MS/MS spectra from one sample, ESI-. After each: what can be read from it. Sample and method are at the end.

{"Id": "S1", "ParentMz": 454.2293, "PrecursorCharge": "1-", "Energy": 27.5, "mz_values": [59.014,61.988,163.040], "intensity_values": [0.15,1.00,0.04], "annotation": ["C2H3O2-","",""]}
-> Precursor ion composition C19H36NO11-; no structure assigned.

{"Id": "S2", "ParentMz": 457.3688, "PrecursorCharge": "1-", "Energy": 27.5, "mz_values": [57.035,70.037,399.326,414.319,457.369], "intensity_values": [0.09,0.02,0.02,0.01,1.00], "annotation": ["C3H5O-","","","","C30H49O3- precursor"]}
-> The ion is C30H49O3-. Estimated probability 1.00.

{"Id": "S3", "ParentMz": 457.3692, "PrecursorCharge": "1-", "Energy": 27.5, "mz_values": [57.035,81.944,83.097,137.964,339.041,399.326,457.369], "intensity_values": [0.08,0.01,0.01,0.01,0.01,0.03,1.00], "annotation": ["C3H5O-","","","","","","C30H49O3- precursor"]}
-> The ion is C30H49O3-. Estimated probability 0.98.

{"Id": "S4", "ParentMz": 459.1509, "PrecursorCharge": "1-", "Energy": 27.5, "mz_values": [59.014,71.014,87.009,89.024,93.035,101.024,119.035,119.050,133.066,149.009,217.087,283.097,327.087,459.151], "intensity_values": [0.44,0.29,0.12,0.31,0.15,0.28,0.14,0.25,0.56,0.13,0.21,0.16,1.00,0.52], "annotation": ["C2H3O2-","C3H3O2-","C3H3O3-","C3H5O3-","C6H5O-","C4H5O3-","C4H7O4-","C8H7O-","C9H9O-","C4H5O6-","C13H13O3-","C17H15O4-","C18H15O6-","C20H27O12- precursor"]}
-> Ion C20H27O12-, likely [M-H]- of C20H28O12; structure open. Estimated probability 0.99.

{"Id": "S5", "ParentMz": 459.1873, "PrecursorCharge": "1-", "Energy": 27.5, "mz_values": [59.014,71.014,87.009,139.077,149.009,327.088,399.166], "intensity_values": [1.00,0.05,0.03,0.07,0.08,0.04,0.04], "annotation": ["C2H3O2-","C3H3O2-","","C8H11O2-","C4H5O6-","",""]}
-> The ion is C21H31O11-. Estimated probability 0.99.

{"Id": "S6", "ParentMz": 459.2601, "PrecursorCharge": "1-", "Energy": 27.5, "mz_values": [59.014,71.014,89.024,101.024,113.025,399.239,417.249], "intensity_values": [1.00,0.08,0.04,0.05,0.04,0.05,0.06], "annotation": ["C2H3O2-","C3H3O2-","","C4H5O3-","C5H5O3-","C21H35O7-","C21H37O8-"]}
-> The ion is C23H39O9-. Estimated probability 0.93.

{"Id": "S7", "ParentMz": 463.2185, "PrecursorCharge": "1-", "Energy": 27.5, "mz_values": [59.014,71.014,89.024,101.024,113.025,165.128,183.139,184.142,227.129,253.093,463.218], "intensity_values": [0.08,0.06,0.05,0.06,0.03,0.08,1.00,0.07,0.09,0.08,0.58], "annotation": ["C2H3O2-","C3H3O2-","C3H5O3-","C4H5O3-","","C11H17O-","C11H19O2-","","C12H19O4-","C9H17O8-","C21H35O11- precursor"]}
-> Ion C21H35O11-, likely [M-H]- of C21H36O11; structure open. Estimated probability 0.97.

{"Id": "S8", "ParentMz": 463.2185, "PrecursorCharge": "1-", "Energy": 27.5, "mz_values": [59.014,71.014,89.025,101.024,113.025,119.035,179.056,223.134], "intensity_values": [1.00,0.05,0.07,0.04,0.04,0.04,0.05,0.07], "annotation": ["C2H3O2-","C3H3O2-","C3H5O3-","","","","C6H11O6-","C13H19O3-"]}
-> The ion is C21H35O11-. Class: Prenol lipids. Estimated probability 0.99.

{"Id": "S9", "ParentMz": 463.2186, "PrecursorCharge": "1-", "Energy": 27.5, "mz_values": [59.014,61.988,71.014,73.029,85.029,89.024,101.024,113.025,119.035,138.056,161.046,179.055,223.134,403.197], "intensity_values": [1.00,0.05,0.17,0.06,0.06,0.15,0.12,0.05,0.07,0.03,0.07,0.05,0.09,0.19], "annotation": ["C2H3O2-","","C3H3O2-","C3H5O2-","C4H5O2-","C3H5O3-","C4H5O3-","C5H5O3-","C4H7O4-","","C6H9O5-","","C13H19O3-",""]}
-> The ion is C21H35O11-. Class: Prenol lipids. Estimated probability 0.99.

{"Id": "S10", "ParentMz": 465.1035, "PrecursorCharge": "1-", "Energy": 27.5, "mz_values": [59.014,61.988,71.014,89.024,123.045,149.024,151.040,230.058,245.081,301.072,331.082,345.062,405.212,465.097], "intensity_values": [0.58,0.22,0.14,0.13,0.25,0.29,0.21,0.18,0.18,1.00,0.21,0.13,0.12,0.15], "annotation": ["C2H3O2-","","C3H3O2-","C3H5O3-","C7H7O2-","C8H5O3-","C8H7O3-","C13H10O4-•","","C16H13O6-","","C17H13O8-","",""]}
-> The ion is C21H21O12-. Estimated probability 0.99.

{"Id": "S11", "ParentMz": 465.2341, "PrecursorCharge": "1-", "Energy": 27.5, "mz_values": [59.014,71.014,89.024,101.024,113.024,119.035,161.046,167.108,179.056,405.213], "intensity_values": [1.00,0.11,0.16,0.06,0.05,0.08,0.04,0.04,0.07,0.11], "annotation": ["C2H3O2-","C3H3O2-","C3H5O3-","C4H5O3-","C5H5O3-","C4H7O4-","","","C6H11O6-","C19H33O9-"]}
-> The ion is C21H37O11-. Estimated probability 0.99.

{"Id": "S12", "ParentMz": 465.2341, "PrecursorCharge": "1-", "Energy": 27.5, "mz_values": [59.014,71.014,89.024,101.025,113.024,119.035,149.097,161.046,167.108,179.056,225.149,243.160,405.213], "intensity_values": [1.00,0.13,0.20,0.09,0.07,0.08,0.08,0.06,0.15,0.08,0.03,0.03,0.16], "annotation": ["C2H3O2-","C3H3O2-","C3H5O3-","C4H5O3-","C5H5O3-","C4H7O4-","C10H13O-","C6H9O5-","C10H15O2-","C6H11O6-","","",""]}
-> The ion is C21H37O11-. Estimated probability 0.99.

{"Id": "S13", "ParentMz": 471.3476, "PrecursorCharge": "1-", "Energy": 27.5, "mz_values": [59.014,69.971,71.014,409.348,453.338,471.348], "intensity_values": [0.01,0.01,0.02,0.01,0.01,1.00], "annotation": ["C2H3O2-","","C3H3O2-","C29H45O-","C30H45O3-","C30H47O4- precursor"]}
-> The ion is C30H47O4-. Estimated probability 0.98.

{"Id": "S14", "ParentMz": 471.3480, "PrecursorCharge": "1-", "Energy": 27.5, "mz_values": [123.082,377.285,393.316,394.320,409.348,410.351,427.358,428.361,453.337,454.339,471.348], "intensity_values": [0.01,0.04,0.16,0.03,0.26,0.05,0.09,0.01,0.06,0.01,1.00], "annotation": ["C8H11O-","","C28H41O-","","C29H45O-","","C29H47O2-","","","","C30H47O4- precursor"]}
-> Ion C30H47O4-, likely [M-H]- of C30H48O4; structure open. Class: Prenol lipids. Estimated probability 0.99.

{"Id": "S15", "ParentMz": 473.2394, "PrecursorCharge": "1-", "Energy": 27.5, "mz_values": [59.014,71.014,85.030,87.009,89.024,101.024,113.024,135.045,149.009,179.035,395.206,413.218,473.241], "intensity_values": [1.00,0.07,0.03,0.03,0.03,0.04,0.04,0.05,0.06,0.04,0.04,0.07,0.04], "annotation": ["C2H3O2-","C3H3O2-","","","","C4H5O3-","","C8H7O2-","C4H5O6-","C9H7O4-","","","C23H37O10- precursor"]}
-> Ion formula probably C23H37O10-. Estimated probability 0.51.

{"Id": "S16", "ParentMz": 473.3634, "PrecursorCharge": "1-", "Energy": 27.5, "mz_values": [57.035,59.014,71.014,107.050,163.113,177.092,283.170,305.250,379.302,397.311,398.313,415.324,455.355,473.364], "intensity_values": [0.05,0.02,0.01,0.05,0.05,0.08,0.05,0.01,0.01,0.11,0.02,0.05,0.02,1.00], "annotation": ["C3H5O-","C2H3O2-","C3H3O2-","C7H7O-","C11H15O-","C11H13O2-","","C20H33O2-","C27H39O-","C27H41O2-","","C27H43O3-","C30H47O3-","C30H49O4- precursor"]}
-> The ion is C30H49O4-. Estimated probability 0.99.

{"Id": "S17", "ParentMz": 473.3634, "PrecursorCharge": "1-", "Energy": 27.5, "mz_values": [57.035,59.014,61.988,71.014,78.959,89.024,293.212,397.311,415.322,455.352,473.364], "intensity_values": [0.06,0.01,0.01,0.01,0.01,0.01,0.01,0.01,0.03,0.01,1.00], "annotation": ["C3H5O-","C2H3O2-","","C3H3O2-","","C3H5O3-","C18H29O3-","","C27H43O3-","","C30H49O4- precursor"]}
-> The ion is C30H49O4-. Estimated probability 1.00.

{"Id": "S18", "ParentMz": 473.3636, "PrecursorCharge": "1-", "Energy": 27.5, "mz_values": [59.014,73.029,87.045,205.160,234.929,285.186,397.310,409.347,411.324,413.342,427.358,455.350,457.250,473.362], "intensity_values": [0.01,0.01,0.01,0.07,0.01,0.01,0.02,0.02,0.01,0.02,0.01,0.01,0.03,1.00], "annotation": ["C2H3O2-","C3H5O2-","C4H7O2-","C14H21O-","","C19H25O2-","","","","","C29H47O2-","","","C30H49O4- precursor"]}
-> The ion is C30H49O4-. Estimated probability 0.93.

{"Id": "S19", "ParentMz": 473.3637, "PrecursorCharge": "1-", "Energy": 27.5, "mz_values": [57.034,59.014,61.988,135.045,179.035,427.359,455.357,473.364], "intensity_values": [0.01,0.01,0.01,0.01,0.01,0.01,0.01,1.00], "annotation": ["C3H5O-","C2H3O2-","","C8H7O2-","C9H7O4-","C29H47O2-","","C30H49O4- precursor"]}
-> The ion is C30H49O4-. Estimated probability 0.99.

{"Id": "S20", "ParentMz": 473.3637, "PrecursorCharge": "1-", "Energy": 27.5, "mz_values": [59.014,61.988,84.022,96.961,106.093,135.045,149.009,179.035,234.875,289.270,304.013,399.332,455.355,473.364], "intensity_values": [0.02,0.02,0.01,0.01,0.01,0.01,0.01,0.02,0.01,0.01,0.01,0.01,0.03,1.00], "annotation": ["C2H3O2-","","","","","C8H7O2-","","C9H7O4-","","","","","C30H47O3-","C30H49O4- precursor"]}
-> The ion is C30H49O4-. Estimated probability 0.98.

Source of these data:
Species named by the depositors: Pterocarpus macrocarpus
Instrument: Q Exactive
Study: Reference metabolome of Pterocarpus macrocarpus, several tissues, redundant spectra removed
